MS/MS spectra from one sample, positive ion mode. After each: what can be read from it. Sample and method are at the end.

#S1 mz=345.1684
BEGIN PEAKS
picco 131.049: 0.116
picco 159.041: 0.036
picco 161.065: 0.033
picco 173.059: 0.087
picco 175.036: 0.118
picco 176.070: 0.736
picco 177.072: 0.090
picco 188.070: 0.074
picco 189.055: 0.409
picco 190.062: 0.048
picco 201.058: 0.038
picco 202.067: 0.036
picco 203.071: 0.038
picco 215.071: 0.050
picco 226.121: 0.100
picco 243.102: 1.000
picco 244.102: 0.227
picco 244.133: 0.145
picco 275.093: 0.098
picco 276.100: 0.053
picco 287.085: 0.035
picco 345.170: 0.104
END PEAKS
Likely formula C20H24O5 ([M+H]+, ion C20H25O5+). It comes off at 431 s.
Structure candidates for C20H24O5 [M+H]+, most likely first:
C=C(C)C(COC(=O)CC(C)C)c1c(OC)ccc2ccc(=O)oc12, p=7%
COc1ccc2ccc(=O)oc2c1CC=C(C)COC(=O)CC(C)C, p=5%
not listed, p=88%
Fragment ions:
345.170 C20H25O5+ (precursor)
275.093 C15H15O5+ (loss of C5H10)
243.102 C15H15O3+ (loss of C5H10O2)
215.071 C13H11O3+ (loss of C7H14O2)
189.055 C11H9O3+ (loss of C9H16O2)
173.059 C11H9O2+ (loss of C9H16O3)
131.049 C9H7O+

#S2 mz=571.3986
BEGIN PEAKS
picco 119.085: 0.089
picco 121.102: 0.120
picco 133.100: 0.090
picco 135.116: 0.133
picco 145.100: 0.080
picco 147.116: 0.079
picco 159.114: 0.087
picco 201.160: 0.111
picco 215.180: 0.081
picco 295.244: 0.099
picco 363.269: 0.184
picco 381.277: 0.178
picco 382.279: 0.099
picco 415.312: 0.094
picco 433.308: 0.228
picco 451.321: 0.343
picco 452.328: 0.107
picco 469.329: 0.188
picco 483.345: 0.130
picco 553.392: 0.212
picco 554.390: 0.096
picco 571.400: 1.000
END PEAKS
Composition C35H55O6+; not identified further. It comes off at 436 s.
Fragment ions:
571.400 C35H55O6+ (precursor)
553.392 C35H53O5+ (loss of H2O)
483.345 C31H47O4+ (loss of C4H8O2)
469.329 C30H45O4+ (loss of C5H10O2)
451.321 C30H43O3+ (loss of C5H12O3)
381.277 C26H37O2+ (loss of C9H18O4)
363.269 C26H35O+
295.244 C22H31+
215.180 C16H23+
147.116 C11H15+
145.100 C11H13+
135.116 C10H15+
133.100 C10H13+
121.102 C9H13+
119.085 C9H11+

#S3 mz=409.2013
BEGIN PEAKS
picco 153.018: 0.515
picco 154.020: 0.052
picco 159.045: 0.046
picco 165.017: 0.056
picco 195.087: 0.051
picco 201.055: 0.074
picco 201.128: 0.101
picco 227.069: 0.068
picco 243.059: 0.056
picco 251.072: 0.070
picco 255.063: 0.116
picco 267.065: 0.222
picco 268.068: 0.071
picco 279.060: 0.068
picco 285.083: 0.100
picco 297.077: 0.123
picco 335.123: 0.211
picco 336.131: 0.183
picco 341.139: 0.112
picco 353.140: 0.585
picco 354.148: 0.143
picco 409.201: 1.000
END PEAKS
Likely formula C25H28O5 ([M+H]+, ion C25H29O5+). It comes off at 462 s.
Structure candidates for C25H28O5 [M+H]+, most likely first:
Abyssinone V, CC(C)=CCc1cc(C2CC(=O)c3c(O)cc(O)cc3O2)cc(CC=C(C)C)c1O, p=36%
CC(C)=CCc1cc(C2CC(=O)c3c(O)cc(O)cc3O2)cc2c1OC(C)(C)CC2, p=5%
not listed, p=59%
Fragment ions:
409.201 C25H29O5+ (precursor)
353.140 C21H21O5+ (loss of C4H8)
341.139 C20H21O5+ (loss of C5H8)
297.077 C17H13O5+ (loss of C8H16)
267.065 C16H11O4+ (loss of C9H18O)
255.063 C15H11O4+ (loss of C10H18O)
251.072 C16H11O3+ (loss of C9H18O2)
227.069 C14H11O3+ (loss of C11H18O2)
201.128 C14H17O+
201.055 C12H9O3+
165.017 C8H5O4+
159.045 C10H7O2+
153.018 C7H5O4+

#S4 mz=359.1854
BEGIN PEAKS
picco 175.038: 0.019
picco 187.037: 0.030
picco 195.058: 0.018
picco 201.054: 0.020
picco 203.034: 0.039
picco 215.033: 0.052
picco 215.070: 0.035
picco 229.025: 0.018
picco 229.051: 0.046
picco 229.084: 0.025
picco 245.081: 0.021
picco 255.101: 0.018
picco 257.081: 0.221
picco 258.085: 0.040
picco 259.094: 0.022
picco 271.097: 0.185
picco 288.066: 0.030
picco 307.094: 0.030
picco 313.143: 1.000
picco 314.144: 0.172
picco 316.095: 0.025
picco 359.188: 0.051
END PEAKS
Likely formula C21H26O5 ([M+H]+, ion C21H27O5+). It comes off at 484 s.
Fragment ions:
359.188 C21H27O5+ (precursor)
313.143 C19H21O4+ (loss of C2H6O)
271.097 C16H15O4+ (loss of C5H12O)
257.081 C15H13O4+ (loss of C6H14O)
229.051 C13H9O4+ (loss of C8H18O)
215.033 C12H7O4+ (loss of C9H20O)

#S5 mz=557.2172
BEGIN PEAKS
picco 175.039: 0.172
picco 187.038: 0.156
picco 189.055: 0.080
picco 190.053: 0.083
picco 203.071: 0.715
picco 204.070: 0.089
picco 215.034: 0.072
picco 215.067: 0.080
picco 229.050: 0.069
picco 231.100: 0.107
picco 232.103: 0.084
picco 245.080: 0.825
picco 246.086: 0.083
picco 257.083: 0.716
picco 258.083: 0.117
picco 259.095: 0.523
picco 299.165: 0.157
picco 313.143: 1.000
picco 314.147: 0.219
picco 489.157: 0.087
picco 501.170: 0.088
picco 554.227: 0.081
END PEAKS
Likely formula C33H32O8 ([M+H]+, ion C33H33O8+). Class: Coumarins and derivatives. It comes off at 485 s.
Structure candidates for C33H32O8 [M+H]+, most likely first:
C=CC(C)(C)c1c2c(c(OC3c4c(ccc5ccc(=O)oc45)OC(C)(C)C3O)c3ccc(=O)oc13)C=CC(C)(C)O2, p=18%
not listed, p=82%
Fragment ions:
489.157 C28H25O8+ (loss of C5H8)
313.143 C19H21O4+
299.165 C19H23O3+
259.095 C15H15O4+
245.080 C14H13O4+
231.100 C14H15O3+
229.050 C13H9O4+
215.034 C12H7O4+
203.071 C12H11O3+
189.055 C11H9O3+
187.038 C11H7O3+
175.039 C10H7O3+

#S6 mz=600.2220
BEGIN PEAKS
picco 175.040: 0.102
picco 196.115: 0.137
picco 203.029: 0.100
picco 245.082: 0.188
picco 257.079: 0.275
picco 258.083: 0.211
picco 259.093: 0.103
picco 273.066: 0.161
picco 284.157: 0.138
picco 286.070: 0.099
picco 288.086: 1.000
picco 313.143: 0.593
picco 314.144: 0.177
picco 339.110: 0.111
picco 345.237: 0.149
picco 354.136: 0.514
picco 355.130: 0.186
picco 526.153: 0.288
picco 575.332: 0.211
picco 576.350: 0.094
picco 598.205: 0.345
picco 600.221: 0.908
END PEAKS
Likely formula C34H33NO9 ([M+H]+, ion C34H34NO9+). It comes off at 491 s.
Fragment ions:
600.221 C34H34NO9+ (precursor)
526.153 C30H24NO8+ (loss of C4H10O)
355.130 C24H19O3+
354.136 C20H20NO5+
313.143 C19H21O4+
288.086 C15H14NO5+
286.070 C15H12NO5+
258.083 C7H16NO9+
257.079 C15H13O4+
245.082 C14H13O4+
175.040 C10H7O3+

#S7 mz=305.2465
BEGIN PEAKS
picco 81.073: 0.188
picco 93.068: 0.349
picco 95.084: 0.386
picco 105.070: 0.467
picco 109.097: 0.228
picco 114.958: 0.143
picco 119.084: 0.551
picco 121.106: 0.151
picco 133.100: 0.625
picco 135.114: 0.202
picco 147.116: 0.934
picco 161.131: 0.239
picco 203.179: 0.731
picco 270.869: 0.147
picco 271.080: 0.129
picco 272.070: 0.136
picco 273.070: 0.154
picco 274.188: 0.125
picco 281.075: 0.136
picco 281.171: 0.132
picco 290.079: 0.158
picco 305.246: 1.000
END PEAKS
Composition C20H33O2+; not identified further. It comes off at 501 s.
Fragment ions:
305.246 C20H33O2+ (precursor)
203.179 C15H23+ (loss of C5H10O2)
161.131 C12H17+ (loss of C8H16O2)
147.116 C11H15+ (loss of C9H18O2)
133.100 C10H13+ (loss of C10H20O2)
105.070 C8H9+
95.084 C7H11+
93.068 C7H9+

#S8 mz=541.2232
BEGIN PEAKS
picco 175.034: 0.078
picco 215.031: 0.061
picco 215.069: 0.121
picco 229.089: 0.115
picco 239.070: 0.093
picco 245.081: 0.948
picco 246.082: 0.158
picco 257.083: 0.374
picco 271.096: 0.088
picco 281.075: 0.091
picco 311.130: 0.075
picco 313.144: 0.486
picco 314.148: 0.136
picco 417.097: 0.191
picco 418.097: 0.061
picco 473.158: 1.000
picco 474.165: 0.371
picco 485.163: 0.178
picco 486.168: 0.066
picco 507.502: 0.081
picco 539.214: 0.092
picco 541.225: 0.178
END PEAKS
Likely formula C33H32O7 ([M+H]+, ion C33H33O7+). It comes off at 505 s.
Fragment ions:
541.225 C33H33O7+ (precursor)
473.158 C28H25O7+ (loss of C5H8)
417.097 C24H17O7+ (loss of C9H16)
313.144 C19H21O4+
311.130 C19H19O4+
271.096 C16H15O4+
257.083 C15H13O4+
245.081 C14H13O4+
239.070 C15H11O3+
215.069 C13H11O3+

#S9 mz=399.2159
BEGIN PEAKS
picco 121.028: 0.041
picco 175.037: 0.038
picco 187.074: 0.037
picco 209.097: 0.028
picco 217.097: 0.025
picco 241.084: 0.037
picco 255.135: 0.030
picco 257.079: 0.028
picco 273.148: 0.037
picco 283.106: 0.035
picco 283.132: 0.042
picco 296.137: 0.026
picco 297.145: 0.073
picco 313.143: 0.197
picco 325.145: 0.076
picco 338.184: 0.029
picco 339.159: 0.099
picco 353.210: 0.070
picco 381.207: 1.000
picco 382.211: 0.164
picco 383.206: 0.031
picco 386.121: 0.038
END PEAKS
Composition C24H31O5+; not identified further. It comes off at 509 s.
Fragment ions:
381.207 C24H29O4+ (loss of H2O)
353.210 C23H29O3+ (loss of CH2O2)
339.159 C21H23O4+ (loss of C3H8O)
325.145 C20H21O4+ (loss of C4H10O)
313.143 C19H21O4+ (loss of C5H10O)
283.132 C18H19O3+ (loss of C6H12O2)
121.028 C7H5O2+

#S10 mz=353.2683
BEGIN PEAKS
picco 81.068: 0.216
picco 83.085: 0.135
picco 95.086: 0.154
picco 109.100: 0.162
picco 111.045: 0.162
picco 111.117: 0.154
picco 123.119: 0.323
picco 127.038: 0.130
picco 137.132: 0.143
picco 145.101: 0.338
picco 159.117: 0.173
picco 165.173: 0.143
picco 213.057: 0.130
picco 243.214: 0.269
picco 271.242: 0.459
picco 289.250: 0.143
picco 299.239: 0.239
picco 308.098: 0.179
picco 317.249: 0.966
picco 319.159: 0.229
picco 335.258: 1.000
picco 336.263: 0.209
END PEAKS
Likely formula C21H36O4 ([M+H]+, ion C21H37O4+). It comes off at 517 s.
Fragment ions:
335.258 C21H35O3+ (loss of H2O)
317.249 C21H33O2+ (loss of 2 H2O)
299.239 C21H31O+ (loss of 3 H2O)
289.250 C20H33O+ (loss of CH2O2 + H2O)
271.242 C20H31+ (loss of CH6O4)
159.117 C12H15+ (loss of C9H22O4)
145.101 C11H13+
137.132 C10H17+
127.038 C6H7O3+
111.117 C8H15+
111.045 C6H7O2+
109.100 C8H13+
95.086 C7H11+
83.085 C6H11+
81.068 C6H9+

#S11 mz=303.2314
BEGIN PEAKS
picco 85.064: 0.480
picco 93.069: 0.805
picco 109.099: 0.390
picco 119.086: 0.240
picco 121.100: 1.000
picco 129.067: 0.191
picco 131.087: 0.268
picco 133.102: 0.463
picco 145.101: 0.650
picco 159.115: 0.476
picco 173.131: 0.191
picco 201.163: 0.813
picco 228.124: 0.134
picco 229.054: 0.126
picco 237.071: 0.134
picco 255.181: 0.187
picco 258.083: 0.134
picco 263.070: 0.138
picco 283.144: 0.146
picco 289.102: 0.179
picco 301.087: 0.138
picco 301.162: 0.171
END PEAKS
Composition C20H31O2+; not identified further. It comes off at 519 s.
Fragment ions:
201.163 C15H21+ (loss of C5H10O2)
173.131 C13H17+ (loss of C7H14O2)
159.115 C12H15+ (loss of C8H16O2)
145.101 C11H13+ (loss of C9H18O2)
133.102 C10H13+ (loss of C10H18O2)
121.100 C9H13+ (loss of C11H18O2)
119.086 C9H11+ (loss of C11H20O2)
93.069 C7H9+
85.064 C5H9O+

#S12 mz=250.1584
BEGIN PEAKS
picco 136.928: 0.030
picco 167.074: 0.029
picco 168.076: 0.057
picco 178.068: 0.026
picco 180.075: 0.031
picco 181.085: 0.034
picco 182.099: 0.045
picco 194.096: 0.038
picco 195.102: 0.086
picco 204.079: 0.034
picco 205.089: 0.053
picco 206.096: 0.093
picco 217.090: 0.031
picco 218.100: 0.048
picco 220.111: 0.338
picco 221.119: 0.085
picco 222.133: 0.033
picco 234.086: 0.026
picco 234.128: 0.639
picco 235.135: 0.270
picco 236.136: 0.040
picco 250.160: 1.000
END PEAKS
Likely formula C18H19N ([M+H]+, ion C18H20N+). It comes off at 542 s.
Fragment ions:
250.160 C18H20N+ (precursor)
234.128 C17H16N+ (loss of CH4)
220.111 C16H14N+ (loss of C2H6)
206.096 C15H12N+ (loss of C3H8)
194.096 C14H12N+ (loss of C4H8)

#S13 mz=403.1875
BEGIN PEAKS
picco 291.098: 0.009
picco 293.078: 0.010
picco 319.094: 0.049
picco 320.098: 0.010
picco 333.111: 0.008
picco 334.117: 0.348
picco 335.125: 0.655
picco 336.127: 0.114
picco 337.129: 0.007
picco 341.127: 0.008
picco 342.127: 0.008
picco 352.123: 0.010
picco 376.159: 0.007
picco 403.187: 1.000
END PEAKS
Likely formula C24H28O4 ([M+Na]+, ion C24H28NaO4+). It comes off at 559 s.
Structure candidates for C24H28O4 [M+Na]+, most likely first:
Ponfolin, C=CC(C)(C)Oc1c2c(c(C(C)(C)C=C)c3oc(=O)ccc13)OC(C)(C)C=C2, p=26%
Clausarin, C=CC(C)(C)c1cc2c(O)c3c(c(C(C)(C)C=C)c2oc1=O)OC(C)(C)C=C3, p=4%
not listed, p=70%
Fragment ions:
403.187 C24H28NaO4+ (precursor)
335.125 C19H20NaO4+ (loss of C5H8)
319.094 C18H16NaO4+ (loss of C6H12)

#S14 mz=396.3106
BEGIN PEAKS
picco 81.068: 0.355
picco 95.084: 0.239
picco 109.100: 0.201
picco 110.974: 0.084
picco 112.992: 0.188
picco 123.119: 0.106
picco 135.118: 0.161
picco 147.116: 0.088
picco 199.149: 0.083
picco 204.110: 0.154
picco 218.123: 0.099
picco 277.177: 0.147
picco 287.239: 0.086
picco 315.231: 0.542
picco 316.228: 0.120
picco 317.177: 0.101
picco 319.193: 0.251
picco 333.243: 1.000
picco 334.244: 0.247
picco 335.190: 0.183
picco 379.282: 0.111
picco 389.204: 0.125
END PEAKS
Composition C23H42NO4+; not identified further. It comes off at 572 s.
Fragment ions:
379.282 C23H39O4+ (loss of NH3)
333.243 C21H33O3+ (loss of C2H9NO)
316.228 C20H30NO2+ (loss of C3H12O2)
315.231 C21H31O2+ (loss of C2H11NO2)
199.149 C15H19+ (loss of C8H23NO4)
147.116 C11H15+
135.118 C10H15+
109.100 C8H13+
95.084 C7H11+

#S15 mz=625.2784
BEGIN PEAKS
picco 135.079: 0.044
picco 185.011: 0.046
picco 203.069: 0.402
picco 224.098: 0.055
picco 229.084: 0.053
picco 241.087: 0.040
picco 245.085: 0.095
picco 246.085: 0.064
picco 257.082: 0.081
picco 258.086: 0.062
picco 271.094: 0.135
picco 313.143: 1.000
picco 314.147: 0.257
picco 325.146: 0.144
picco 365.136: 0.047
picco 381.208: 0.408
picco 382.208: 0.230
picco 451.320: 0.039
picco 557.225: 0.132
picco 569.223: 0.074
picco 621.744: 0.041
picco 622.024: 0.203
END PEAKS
Composition C38H41O8+; not identified further. Another ion of the same compound would help confirm this. It comes off at 576 s.
Fragment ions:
381.208 C24H29O4+
365.136 C22H21O5+
313.143 C19H21O4+
271.094 C16H15O4+
257.082 C15H13O4+
241.087 C15H13O3+
229.084 C14H13O3+
203.069 C12H11O3+
135.079 C9H11O+

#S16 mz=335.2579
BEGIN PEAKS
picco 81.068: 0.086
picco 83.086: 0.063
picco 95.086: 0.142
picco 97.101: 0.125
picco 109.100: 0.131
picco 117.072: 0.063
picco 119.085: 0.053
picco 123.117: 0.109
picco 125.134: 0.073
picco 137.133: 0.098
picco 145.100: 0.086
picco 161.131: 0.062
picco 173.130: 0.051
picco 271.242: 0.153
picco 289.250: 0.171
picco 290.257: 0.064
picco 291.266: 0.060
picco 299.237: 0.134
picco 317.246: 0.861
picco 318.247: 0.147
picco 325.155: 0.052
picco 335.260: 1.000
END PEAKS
Composition C21H35O3+; not identified further. It comes off at 582 s.
Fragment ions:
335.260 C21H35O3+ (precursor)
317.246 C21H33O2+ (loss of H2O)
299.237 C21H31O+ (loss of 2 H2O)
291.266 C20H35O+ (loss of CO2)
289.250 C20H33O+ (loss of CH2O2)
271.242 C20H31+ (loss of CH2O2 + H2O)
161.131 C12H17+ (loss of C9H18O3)
145.100 C11H13+ (loss of C10H22O3)
137.133 C10H17+ (loss of C11H18O3)
123.117 C9H15+
119.085 C9H11+
109.100 C8H13+
97.101 C7H13+
95.086 C7H11+
83.086 C6H11+

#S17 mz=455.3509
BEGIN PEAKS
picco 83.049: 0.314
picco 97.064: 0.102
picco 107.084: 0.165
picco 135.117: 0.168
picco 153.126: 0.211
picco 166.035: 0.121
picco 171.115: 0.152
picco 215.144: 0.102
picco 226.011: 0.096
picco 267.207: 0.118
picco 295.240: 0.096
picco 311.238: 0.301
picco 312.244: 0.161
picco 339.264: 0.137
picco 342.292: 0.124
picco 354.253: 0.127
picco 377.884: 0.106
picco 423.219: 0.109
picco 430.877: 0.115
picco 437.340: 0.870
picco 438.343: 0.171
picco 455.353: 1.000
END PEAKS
Composition C30H47O3+; not identified further. It comes off at 599 s.
Fragment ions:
455.353 C30H47O3+ (precursor)
437.340 C30H45O2+ (loss of H2O)
311.238 C22H31O+ (loss of C8H16O2)
295.240 C22H31+ (loss of C8H16O3)
215.144 C15H19O+
135.117 C10H15+
97.064 C6H9O+
83.049 C5H7O+

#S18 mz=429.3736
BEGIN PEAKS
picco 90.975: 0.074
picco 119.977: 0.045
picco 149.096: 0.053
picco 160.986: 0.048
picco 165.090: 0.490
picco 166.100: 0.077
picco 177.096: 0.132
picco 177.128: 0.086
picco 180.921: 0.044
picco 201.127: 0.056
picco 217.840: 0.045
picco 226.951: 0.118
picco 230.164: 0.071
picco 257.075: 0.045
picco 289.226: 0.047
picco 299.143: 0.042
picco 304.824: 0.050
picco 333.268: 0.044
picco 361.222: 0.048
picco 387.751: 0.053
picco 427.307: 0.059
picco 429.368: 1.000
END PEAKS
Composition C29H49O2+; not identified further. It comes off at 754 s.
Fragment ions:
429.368 C29H49O2+ (precursor)
201.127 C14H17O+
177.128 C12H17O+
165.090 C10H13O2+
149.096 C10H13O+

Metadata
Sample origin: Citrus sinensis
Instrument: maXis 4G
Preparation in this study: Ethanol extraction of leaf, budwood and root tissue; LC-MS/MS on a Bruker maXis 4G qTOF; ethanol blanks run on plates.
Strain: Hamlin scion
Setting: orchard grove
Extract: ethanol
Material: Roots
Disease rating: 5
Health: Sick
Genotype: rootstock Swingle
Data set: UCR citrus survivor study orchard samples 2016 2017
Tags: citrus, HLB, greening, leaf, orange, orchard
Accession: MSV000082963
